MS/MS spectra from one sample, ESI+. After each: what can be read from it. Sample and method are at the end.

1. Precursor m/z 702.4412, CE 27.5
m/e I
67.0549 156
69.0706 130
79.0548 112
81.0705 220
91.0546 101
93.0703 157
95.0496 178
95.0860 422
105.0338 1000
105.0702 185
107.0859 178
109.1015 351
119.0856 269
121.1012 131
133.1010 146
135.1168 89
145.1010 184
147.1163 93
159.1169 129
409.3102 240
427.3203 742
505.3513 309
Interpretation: Likely formula C36H60O12 ([M+NH4]+, ion C36H64NO12+). Confidence 0.98.
Peak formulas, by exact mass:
  67.0549: C5H7+
  69.0706: C5H9+
  79.0548: C6H7+
  81.0705: C6H9+
  91.0546: C7H7+
  93.0703: C7H9+
  95.0496: C6H7O+
  95.0860: C7H11+
  105.0338: C7H5O+
  105.0702: C8H9+
  107.0859: C8H11+
  109.1015: C8H13+
  119.0856: C9H11+
  121.1012: C9H13+
  133.1010: C10H13+
  135.1168: C10H15+
  145.1010: C11H13+
  147.1163: C11H15+
  159.1169: C12H15+
  505.3513: C30H49O6+

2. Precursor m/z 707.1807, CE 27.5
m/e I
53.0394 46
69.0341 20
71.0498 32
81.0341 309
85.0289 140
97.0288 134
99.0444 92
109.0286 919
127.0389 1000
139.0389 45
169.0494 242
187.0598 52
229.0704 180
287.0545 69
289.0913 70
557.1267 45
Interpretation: Likely formula C32H34O18 ([M+H]+, ion C32H35O18+). Class: Flavonoids. Confidence 0.97.
Peak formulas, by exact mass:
  53.0394: C4H5+
  81.0341: C5H5O+
  85.0289: C4H5O2+
  97.0288: C5H5O2+
  99.0444: C5H7O2+
  109.0286: C6H5O2+
  127.0389: C6H7O3+
  139.0389: C7H7O3+
  169.0494: C8H9O4+
  187.0598: C8H11O5+
  229.0704: C10H13O6+
  287.0545: C15H11O6+
  289.0913: C12H17O8+

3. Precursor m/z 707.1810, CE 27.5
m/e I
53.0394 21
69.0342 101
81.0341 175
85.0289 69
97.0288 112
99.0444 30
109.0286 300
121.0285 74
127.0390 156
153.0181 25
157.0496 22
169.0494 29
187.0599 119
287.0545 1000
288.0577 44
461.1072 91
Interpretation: Likely formula C32H34O18 ([M+H]+, ion C32H35O18+). Confidence 0.98.
Peak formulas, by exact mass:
  69.0342: C4H5O+
  81.0341: C5H5O+
  85.0289: C4H5O2+
  97.0288: C5H5O2+
  109.0286: C6H5O2+
  121.0285: C7H5O2+
  127.0390: C6H7O3+
  187.0599: C8H11O5+
  287.0545: C15H11O6+
  461.1072: C22H21O11+

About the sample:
Source given for the study: Aconitum carmichaelii
Acquired on: Q Exactive
Title: Reference metabolome of Aconitum carmichaelii, several tissues, redundant spectra removed
